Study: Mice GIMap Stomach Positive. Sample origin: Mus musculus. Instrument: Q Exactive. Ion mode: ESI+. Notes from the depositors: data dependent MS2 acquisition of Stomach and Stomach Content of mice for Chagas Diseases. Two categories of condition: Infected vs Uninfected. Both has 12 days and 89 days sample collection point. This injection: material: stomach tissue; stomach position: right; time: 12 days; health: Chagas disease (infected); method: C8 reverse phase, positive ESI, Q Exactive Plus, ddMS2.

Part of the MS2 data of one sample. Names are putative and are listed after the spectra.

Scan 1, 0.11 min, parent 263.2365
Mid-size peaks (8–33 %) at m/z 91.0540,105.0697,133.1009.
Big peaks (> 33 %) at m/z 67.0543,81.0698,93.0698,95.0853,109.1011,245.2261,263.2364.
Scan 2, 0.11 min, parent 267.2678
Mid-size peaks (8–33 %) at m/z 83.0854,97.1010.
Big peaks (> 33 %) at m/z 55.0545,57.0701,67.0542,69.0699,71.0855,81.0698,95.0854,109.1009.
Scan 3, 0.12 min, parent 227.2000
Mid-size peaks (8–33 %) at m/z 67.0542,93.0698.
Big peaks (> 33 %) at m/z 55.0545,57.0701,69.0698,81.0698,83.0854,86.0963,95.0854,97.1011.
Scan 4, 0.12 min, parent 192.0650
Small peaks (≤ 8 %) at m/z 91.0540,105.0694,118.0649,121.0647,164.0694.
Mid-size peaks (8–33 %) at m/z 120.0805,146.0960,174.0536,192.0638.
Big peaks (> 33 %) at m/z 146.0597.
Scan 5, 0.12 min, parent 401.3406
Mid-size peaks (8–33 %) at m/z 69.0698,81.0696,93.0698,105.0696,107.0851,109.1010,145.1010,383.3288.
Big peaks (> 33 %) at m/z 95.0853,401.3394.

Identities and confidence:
1 (263.2365): The ion is C18H31O+.
Fragment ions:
67.0543: C5H7+
81.0698: C6H9+
91.0540: C7H7+
93.0698: C7H9+
95.0853: C7H11+
105.0697: C8H9+
109.1011: C8H13+
133.1009: C10H13+
245.2261: C18H29+ loss of H2O
263.2364: C18H31O+ (precursor)
2 (267.2678): The ion is C18H35O+. Class: Fatty Acyls.
Fragment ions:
55.0545: C4H7+
57.0701: C4H9+
67.0542: C5H7+
69.0699: C5H9+
71.0855: C5H11+
81.0698: C6H9+
83.0854: C6H11+
95.0854: C7H11+
97.1010: C7H13+
109.1009: C8H13+
3 (227.2000): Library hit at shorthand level: FA 14:1 | C14H26O2 | [M+H]+. Compound class: fatty acid.
Fragment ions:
55.0545: C4H7+
57.0701: C4H9+
67.0542: C5H7+
69.0698: C5H9+
81.0698: C6H9+
83.0854: C6H11+
93.0698: C7H9+
95.0854: C7H11+
97.1011: C7H13+
4 (192.0650): Ion C10H10NO3+, likely [M+H]+ of C10H9NO3; structure open.
Candidates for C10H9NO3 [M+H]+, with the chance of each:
(2-oxo-2,3-dihydro-1H-indol-3-yl)acetic acid, O=C(O)CC1C(O)=Nc2ccccc21, p=0.47
5-hydroxyindole-3-acetic acid, O=C(O)Cc1c[nH]c2ccc(O)cc12, p=0.10
not listed, p=0.43
Fragment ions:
91.0540: C7H7+
105.0694: C8H9+ loss of C2HNO3
118.0649: C8H8N+ loss of C2H2O3
120.0805: C8H10N+ loss of C2O3
121.0647: C8H9O+ loss of C2HNO2
146.0597: C9H8NO+ loss of CH2O2
164.0694: C9H10NO2+ loss of CO
174.0536: C10H8NO2+ loss of H2O
192.0638: C10H10NO3+ (precursor)
5 (401.3406): The ion is C27H45O2+. Class: Steroids and steroid derivatives.
Fragment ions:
69.0698: C5H9+
81.0696: C6H9+
93.0698: C7H9+
95.0853: C7H11+
105.0696: C8H9+
107.0851: C8H11+
109.1010: C8H13+
145.1010: C11H13+
383.3288: C27H43O+ loss of H2O
401.3394: C27H45O2+ (precursor)
